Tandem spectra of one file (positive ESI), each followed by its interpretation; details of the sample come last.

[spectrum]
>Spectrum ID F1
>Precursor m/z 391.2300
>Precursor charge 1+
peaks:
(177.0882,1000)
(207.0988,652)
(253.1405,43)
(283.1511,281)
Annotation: Putatively Hexa(methoxymethyl)melamine (C15H30N6O6, [M+H]+): COCN(COC)c1nc(N(COC)COC)nc(N(COC)COC)n1 A positional isomer or stereoisomer could give the same spectrum. tR 5.0 min.
Annotated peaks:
177.0882 C7H9N6+
207.0988 C8H11N6O+ loss of C7H20O5
253.1405 C9H21N2O6+ loss of C6H10N4

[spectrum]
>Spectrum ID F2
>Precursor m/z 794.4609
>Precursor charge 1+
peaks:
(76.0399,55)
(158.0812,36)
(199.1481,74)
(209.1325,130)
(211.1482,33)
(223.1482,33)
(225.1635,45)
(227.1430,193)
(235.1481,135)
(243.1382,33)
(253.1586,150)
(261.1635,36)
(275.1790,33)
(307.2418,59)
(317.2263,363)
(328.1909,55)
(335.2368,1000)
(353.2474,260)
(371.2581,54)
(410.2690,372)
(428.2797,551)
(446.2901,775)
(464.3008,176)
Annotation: Not annotated. tR 5.0 min.

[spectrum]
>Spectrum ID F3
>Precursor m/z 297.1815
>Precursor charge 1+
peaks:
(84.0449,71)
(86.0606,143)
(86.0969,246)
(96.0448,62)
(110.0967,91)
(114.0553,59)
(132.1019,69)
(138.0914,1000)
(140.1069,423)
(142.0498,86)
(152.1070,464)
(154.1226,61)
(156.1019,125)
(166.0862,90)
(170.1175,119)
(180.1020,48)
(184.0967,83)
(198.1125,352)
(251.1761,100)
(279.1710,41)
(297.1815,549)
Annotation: The ion is C15H25N2O4+. tR 5.1 min.
Annotated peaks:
84.0449 C4H6NO+
86.0606 C4H8NO+
86.0969 C5H12N+
96.0448 C5H6NO+
110.0967 C7H12N+ loss of C8H13NO4
114.0553 C5H8NO2+ loss of C10H17NO2
132.1019 C6H14NO2+ loss of C9H11NO2
138.0914 C8H12NO+ loss of C7H13NO3
140.1069 C8H14NO+ loss of C7H11NO3
142.0498 C6H8NO3+ loss of C9H17NO
152.1070 C9H14NO+ loss of C6H11NO3
154.1226 C9H16NO+ loss of C6H9NO3
156.1019 C8H14NO2+ loss of C7H11NO2
166.0862 C9H12NO2+ loss of C6H13NO2
170.1175 C9H16NO2+ loss of C6H9NO2
180.1020 C10H14NO2+ loss of C5H11NO2
184.0967 C9H14NO3+ loss of C6H11NO
198.1125 C10H16NO3+ loss of C5H9NO
251.1761 C14H23N2O2+ loss of CH2O2
279.1710 C15H23N2O3+ loss of H2O
297.1815 precursor

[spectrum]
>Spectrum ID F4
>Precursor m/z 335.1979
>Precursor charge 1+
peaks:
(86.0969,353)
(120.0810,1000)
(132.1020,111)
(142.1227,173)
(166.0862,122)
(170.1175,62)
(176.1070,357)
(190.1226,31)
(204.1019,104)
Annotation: Level 3: related to the [M+H]+ ion of Phe-C6:0, CCCCCC(=O)NC(Cc1ccccc1)C(=O)O, with +C3H5NO (+71.0371 Da). (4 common, 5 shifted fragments) Ion C18H27N2O4+, neutral C18H26N2O4. The formula is firmer than the structure. tR 5.0 min.
Annotated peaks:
86.0969 C5H12N+
120.0810 C8H10N+
132.1020 C6H14NO2+
142.1227 C8H16NO+ loss of C10H11NO3
166.0862 C9H12NO2+ loss of C9H15NO2
170.1175 C9H16NO2+ loss of C9H11NO2
176.1070 C11H14NO+ loss of C7H13NO3
190.1226 C12H16NO+ loss of C6H11NO3
204.1019 C12H14NO2+ loss of C6H13NO2

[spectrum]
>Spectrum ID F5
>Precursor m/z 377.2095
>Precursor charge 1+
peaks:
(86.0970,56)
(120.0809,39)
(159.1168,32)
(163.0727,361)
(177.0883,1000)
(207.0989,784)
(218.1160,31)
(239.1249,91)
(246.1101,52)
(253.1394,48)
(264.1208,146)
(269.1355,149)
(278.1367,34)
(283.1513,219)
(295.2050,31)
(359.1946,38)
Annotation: Unassigned. tR 5.1 min.

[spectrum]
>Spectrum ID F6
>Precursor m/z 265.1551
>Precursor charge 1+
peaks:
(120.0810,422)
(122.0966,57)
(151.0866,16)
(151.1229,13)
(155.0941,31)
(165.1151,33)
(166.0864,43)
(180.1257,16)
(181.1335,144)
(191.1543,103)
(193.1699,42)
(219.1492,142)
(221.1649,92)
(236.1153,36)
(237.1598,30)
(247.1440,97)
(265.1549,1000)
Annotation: Ion C14H21N2O3+, likely [M+H]+ of C14H20N2O3; structure open. tR 5.0 min.
Annotated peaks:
120.0810 C8H10N+ loss of C6H11NO3
122.0966 C8H12N+ loss of C6H9NO3
166.0864 C9H12NO2+ loss of C5H9NO
181.1335 C10H17N2O+ loss of C4H4O2
191.1543 C12H19N2+ loss of C2H2O3
193.1699 C12H21N2+ loss of C2O3
219.1492 C13H19N2O+ loss of CH2O2
221.1649 C13H21N2O+ loss of CO2
237.1598 C13H21N2O2+ loss of CO
247.1440 C14H19N2O2+ loss of H2O
265.1549 precursor

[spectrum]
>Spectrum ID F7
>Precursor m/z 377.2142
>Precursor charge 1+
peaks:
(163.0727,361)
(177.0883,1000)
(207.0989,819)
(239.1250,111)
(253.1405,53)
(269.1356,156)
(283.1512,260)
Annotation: C14H28N6O6, [M+H]+, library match (level 2). SMILES COCN(CO)c1nc(N(COC)COC)nc(N(COC)COC)n1 A positional isomer or stereoisomer could give the same spectrum. tR 5.0 min.
Annotated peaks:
163.0727 C6H7N6+
177.0883 C7H9N6+
207.0989 C8H11N6O+ loss of C6H18O5
239.1250 C8H19N2O6+ loss of C6H10N4
253.1405 C9H21N2O6+ loss of C5H8N4
283.1512 C11H19N6O3+ loss of C3H10O3

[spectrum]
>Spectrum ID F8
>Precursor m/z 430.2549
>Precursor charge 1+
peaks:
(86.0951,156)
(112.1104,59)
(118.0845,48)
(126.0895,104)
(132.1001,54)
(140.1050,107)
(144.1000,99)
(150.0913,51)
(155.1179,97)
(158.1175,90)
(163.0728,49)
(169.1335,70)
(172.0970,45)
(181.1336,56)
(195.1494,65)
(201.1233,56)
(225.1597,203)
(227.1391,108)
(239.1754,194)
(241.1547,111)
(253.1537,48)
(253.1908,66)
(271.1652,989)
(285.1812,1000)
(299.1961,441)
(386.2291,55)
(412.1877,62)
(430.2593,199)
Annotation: Ion C20H36N3O7+, likely [M+H]+ of C20H35N3O7; structure open. Likely class: Carboxylic acids and derivatives. tR 5.1 min.
Annotated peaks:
150.0913 C9H12NO+
155.1179 C8H15N2O+
158.1175 C8H16NO2+
169.1335 C9H17N2O+
172.0970 C8H14NO3+
181.1336 C10H17N2O+
195.1494 C11H19N2O+
201.1233 C9H17N2O3+
225.1597 C12H21N2O2+
227.1391 C11H19N2O3+
239.1754 C13H23N2O2+ loss of C7H13NO5
241.1547 C12H21N2O3+ loss of C8H15NO4
253.1537 C13H21N2O3+ loss of C7H15NO4
253.1908 C14H25N2O2+ loss of C6H11NO5
271.1652 C13H23N2O4+ loss of C7H13NO3
285.1812 C14H25N2O4+ loss of C6H11NO3
299.1961 C15H27N2O4+ loss of C5H9NO3
386.2291 C18H32N3O6+ loss of C2H4O
430.2593 precursor

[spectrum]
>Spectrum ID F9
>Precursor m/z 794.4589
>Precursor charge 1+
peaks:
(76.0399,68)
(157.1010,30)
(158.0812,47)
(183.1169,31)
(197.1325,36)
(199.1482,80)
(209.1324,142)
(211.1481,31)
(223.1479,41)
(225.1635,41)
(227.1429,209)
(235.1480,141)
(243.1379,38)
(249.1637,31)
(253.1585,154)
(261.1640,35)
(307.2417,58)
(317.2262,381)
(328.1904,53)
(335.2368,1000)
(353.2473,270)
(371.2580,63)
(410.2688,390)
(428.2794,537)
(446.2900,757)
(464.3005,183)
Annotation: Unassigned. tR 5.0 min.

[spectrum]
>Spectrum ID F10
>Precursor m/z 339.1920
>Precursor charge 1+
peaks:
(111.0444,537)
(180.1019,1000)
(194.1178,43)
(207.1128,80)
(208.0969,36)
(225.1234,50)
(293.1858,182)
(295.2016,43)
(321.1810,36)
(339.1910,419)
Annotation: Ion C17H27N2O5+, likely [M+H]+ of C17H26N2O5; structure open. Likely class: Carboxylic acids and derivatives. tR 5.1 min.
Annotated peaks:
111.0444 C6H7O2+
180.1019 C10H14NO2+ loss of C7H13NO3
194.1178 C11H16NO2+ loss of C6H11NO3
207.1128 C11H15N2O2+ loss of C6H12O3
225.1234 C11H17N2O3+ loss of C6H10O2
293.1858 C16H25N2O3+ loss of CH2O2
295.2016 C16H27N2O3+ loss of CO2
339.1910 precursor

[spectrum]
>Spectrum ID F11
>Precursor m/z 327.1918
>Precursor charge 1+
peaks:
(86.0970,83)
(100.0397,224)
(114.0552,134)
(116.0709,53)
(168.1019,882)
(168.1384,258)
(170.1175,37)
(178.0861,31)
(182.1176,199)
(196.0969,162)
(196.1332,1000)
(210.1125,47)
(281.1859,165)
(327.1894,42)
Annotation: Ion C16H27N2O5+, likely [M+H]+ of C16H26N2O5; structure open. tR 5.1 min.
Annotated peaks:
86.0970 C5H12N+
100.0397 C4H6NO2+
114.0552 C5H8NO2+
116.0709 C5H10NO2+
168.1019 C9H14NO2+ loss of C7H13NO3
168.1384 C10H18NO+ loss of C6H9NO4
182.1176 C10H16NO2+ loss of C6H11NO3
196.0969 C10H14NO3+ loss of C6H13NO2
196.1332 C11H18NO2+ loss of C5H9NO3
210.1125 C11H16NO3+ loss of C5H11NO2
281.1859 C15H25N2O3+ loss of CH2O2
327.1894 precursor

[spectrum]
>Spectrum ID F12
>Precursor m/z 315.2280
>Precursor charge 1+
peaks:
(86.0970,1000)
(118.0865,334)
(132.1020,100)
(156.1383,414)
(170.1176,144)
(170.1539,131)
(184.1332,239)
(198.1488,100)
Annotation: Ion C16H31N2O4+, likely [M+H]+ of C16H30N2O4; structure open. Likely class: Carboxylic acids and derivatives. tR 5.1 min.
Annotated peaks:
86.0970 C5H12N+
118.0865 C5H12NO2+ loss of C11H19NO2
132.1020 C6H14NO2+ loss of C10H17NO2
156.1383 C9H18NO+ loss of C7H13NO3
170.1176 C9H16NO2+ loss of C7H15NO2
170.1539 C10H20NO+ loss of C6H11NO3
184.1332 C10H18NO2+ loss of C6H13NO2
198.1488 C11H20NO2+ loss of C5H11NO2

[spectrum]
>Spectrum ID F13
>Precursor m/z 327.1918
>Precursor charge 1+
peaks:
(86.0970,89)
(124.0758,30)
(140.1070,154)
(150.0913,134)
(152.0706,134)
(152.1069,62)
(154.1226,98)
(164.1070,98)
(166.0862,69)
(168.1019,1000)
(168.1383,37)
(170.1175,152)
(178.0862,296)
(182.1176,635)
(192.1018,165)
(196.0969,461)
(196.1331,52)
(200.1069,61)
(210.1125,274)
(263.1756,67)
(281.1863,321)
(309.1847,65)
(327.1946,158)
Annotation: The ion is C16H27N2O5+. tR 5.0 min.
Annotated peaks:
86.0970 C5H12N+
140.1070 C8H14NO+ loss of C8H13NO4
150.0913 C9H12NO+ loss of C7H15NO4
152.0706 C8H10NO2+ loss of C8H17NO3
152.1069 C9H14NO+ loss of C7H13NO4
154.1226 C9H16NO+ loss of C7H11NO4
164.1070 C10H14NO+ loss of C6H13NO4
166.0862 C9H12NO2+ loss of C7H15NO3
168.1019 C9H14NO2+ loss of C7H13NO3
170.1175 C9H16NO2+ loss of C7H11NO3
178.0862 C10H12NO2+ loss of C6H15NO3
182.1176 C10H16NO2+ loss of C6H11NO3
192.1018 C11H14NO2+ loss of C5H13NO3
196.0969 C10H14NO3+ loss of C6H13NO2
196.1331 C11H18NO2+ loss of C5H9NO3
200.1069 C13H14NO+ loss of C3H13NO4
210.1125 C11H16NO3+ loss of C5H11NO2
263.1756 C15H23N2O2+ loss of CH2O2 + H2O
281.1863 C15H25N2O3+ loss of CH2O2
327.1946 precursor

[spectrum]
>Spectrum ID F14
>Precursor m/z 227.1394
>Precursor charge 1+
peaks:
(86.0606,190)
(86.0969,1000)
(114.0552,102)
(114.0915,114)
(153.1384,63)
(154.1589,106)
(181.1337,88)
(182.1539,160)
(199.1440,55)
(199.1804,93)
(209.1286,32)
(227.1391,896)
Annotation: The ion is C11H19N2O3+. tR 5.0 min.
Annotated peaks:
86.0606 C4H8NO+ loss of C7H11NO2
86.0969 C5H12N+ loss of C6H7NO3
114.0552 C5H8NO2+ loss of C6H11NO
114.0915 C6H12NO+ loss of C5H7NO2
153.1384 C9H17N2+ loss of C2H2O3
181.1337 C10H17N2O+ loss of CH2O2
199.1440 C10H19N2O2+ loss of CO
227.1391 precursor

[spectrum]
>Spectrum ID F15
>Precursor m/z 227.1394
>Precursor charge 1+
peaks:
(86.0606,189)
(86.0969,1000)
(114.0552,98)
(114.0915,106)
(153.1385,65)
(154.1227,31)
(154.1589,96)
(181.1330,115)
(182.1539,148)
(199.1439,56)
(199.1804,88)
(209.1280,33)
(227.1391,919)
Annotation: The ion is C11H19N2O3+. tR 5.1 min.
Annotated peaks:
86.0606 C4H8NO+ loss of C7H11NO2
86.0969 C5H12N+ loss of C6H7NO3
114.0552 C5H8NO2+ loss of C6H11NO
114.0915 C6H12NO+ loss of C5H7NO2
153.1385 C9H17N2+ loss of C2H2O3
181.1330 C10H17N2O+ loss of CH2O2
199.1439 C10H19N2O2+ loss of CO
227.1391 precursor

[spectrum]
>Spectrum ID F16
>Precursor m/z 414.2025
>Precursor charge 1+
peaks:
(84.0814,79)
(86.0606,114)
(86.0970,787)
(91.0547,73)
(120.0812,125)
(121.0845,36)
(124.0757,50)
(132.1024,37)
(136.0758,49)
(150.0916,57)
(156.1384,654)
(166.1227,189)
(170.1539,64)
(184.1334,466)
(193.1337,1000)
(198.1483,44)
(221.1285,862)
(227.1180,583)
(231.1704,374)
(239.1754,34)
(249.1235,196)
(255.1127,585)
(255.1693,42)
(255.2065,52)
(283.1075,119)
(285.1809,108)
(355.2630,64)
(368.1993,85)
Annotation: Ion C22H28N3O5+, likely [M+H]+ of C22H27N3O5; structure open. tR 5.2 min.
Annotated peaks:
84.0814 C5H10N+
86.0606 C4H8NO+
86.0970 C5H12N+
91.0547 C7H7+
120.0812 C8H10N+
124.0757 C7H10NO+
136.0758 C8H10NO+
150.0916 C9H12NO+
156.1384 C9H18NO+
166.1227 C10H16NO+
170.1539 C10H20NO+
184.1334 C10H18NO2+
193.1337 C11H17N2O+
198.1483 C11H20NO2+
221.1285 C12H17N2O2+ loss of C10H11NO3
227.1180 C14H15N2O+ loss of C8H13NO4
249.1235 C13H17N2O3+ loss of C9H11NO2
255.1127 C15H15N2O2+ loss of C7H13NO3
255.1693 C13H23N2O3+ loss of C9H5NO2
283.1075 C16H15N2O3+ loss of C6H13NO2

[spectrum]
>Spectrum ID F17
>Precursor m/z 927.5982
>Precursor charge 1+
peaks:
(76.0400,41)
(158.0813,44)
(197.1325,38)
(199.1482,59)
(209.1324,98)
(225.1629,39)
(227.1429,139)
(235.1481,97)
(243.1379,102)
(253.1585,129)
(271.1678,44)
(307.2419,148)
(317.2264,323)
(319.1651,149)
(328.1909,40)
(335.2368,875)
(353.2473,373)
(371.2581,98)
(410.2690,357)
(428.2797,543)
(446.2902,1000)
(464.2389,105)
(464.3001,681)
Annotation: The ion is C52H83N2O12+. tR 5.0 min.
Annotated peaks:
76.0400 C2H6NO2+
158.0813 C7H12NO3+
199.1482 C15H19+
209.1324 C16H17+
227.1429 C16H19O+
235.1481 C18H19+
243.1379 C16H19O2+
253.1585 C18H21O+
307.2419 C23H31+
317.2264 C24H29+
319.1651 C17H23N2O4+
328.1909 C20H26NO3+
335.2368 C24H31O+
353.2473 C24H33O2+
371.2581 C24H35O3+
410.2690 C26H36NO3+
428.2797 C26H38NO4+
446.2902 C26H40NO5+
464.2389 C35H30N+
464.3001 C26H42NO6+

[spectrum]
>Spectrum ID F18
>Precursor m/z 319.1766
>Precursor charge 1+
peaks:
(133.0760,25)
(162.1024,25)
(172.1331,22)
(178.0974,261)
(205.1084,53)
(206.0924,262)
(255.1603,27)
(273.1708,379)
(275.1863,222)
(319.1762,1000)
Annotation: Ion C16H23N4O3+, likely [M+H]+ of C16H22N4O3; structure open. tR 4.9 min.
Annotated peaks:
133.0760 C8H9N2+ loss of C8H14N2O3
162.1024 C9H12N3+ loss of C7H11NO3
172.1331 C9H18NO2+ loss of C7H5N3O
178.0974 C9H12N3O+ loss of C7H11NO2
205.1084 C10H13N4O+ loss of C6H10O2
206.0924 C10H12N3O2+ loss of C6H11NO
255.1603 C15H19N4+ loss of CH2O2 + H2O
273.1708 C15H21N4O+ loss of CH2O2
275.1863 C15H23N4O+ loss of CO2
319.1762 precursor

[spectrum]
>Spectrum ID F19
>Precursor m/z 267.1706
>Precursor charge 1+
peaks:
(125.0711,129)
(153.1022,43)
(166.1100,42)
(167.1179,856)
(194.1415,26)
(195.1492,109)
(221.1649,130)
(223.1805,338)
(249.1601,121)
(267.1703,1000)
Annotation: The ion is C14H23N2O3+. tR 5.1 min.
Annotated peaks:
125.0711 C6H9N2O+ loss of C8H14O2
153.1022 C8H13N2O+ loss of C6H10O2
167.1179 C9H15N2O+ loss of C5H8O2
195.1492 C11H19N2O+ loss of C3H4O2
221.1649 C13H21N2O+ loss of CH2O2
223.1805 C13H23N2O+ loss of CO2
249.1601 C14H21N2O2+ loss of H2O
267.1703 precursor

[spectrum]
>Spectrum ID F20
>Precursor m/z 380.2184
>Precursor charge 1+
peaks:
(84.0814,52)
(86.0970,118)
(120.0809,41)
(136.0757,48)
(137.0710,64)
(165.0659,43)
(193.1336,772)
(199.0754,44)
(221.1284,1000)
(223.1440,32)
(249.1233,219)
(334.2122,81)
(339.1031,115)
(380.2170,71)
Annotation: The ion is C19H30N3O5+. tR 4.9 min.
Annotated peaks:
84.0814 C5H10N+
86.0970 C5H12N+
120.0809 C8H10N+
136.0757 C8H10NO+
137.0710 C7H9N2O+
165.0659 C8H9N2O2+
193.1336 C11H17N2O+ loss of C8H13NO4
199.0754 C13H11O2+ loss of C6H19N3O3
221.1284 C12H17N2O2+ loss of C7H13NO3
249.1233 C13H17N2O3+ loss of C6H13NO2
334.2122 C18H28N3O3+ loss of CH2O2
380.2170 precursor

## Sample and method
Mass spectrometer: Q Exactive
Medium: iron-free medium
Run type: medium control
Extract: PPL SPE, not acidified
Project: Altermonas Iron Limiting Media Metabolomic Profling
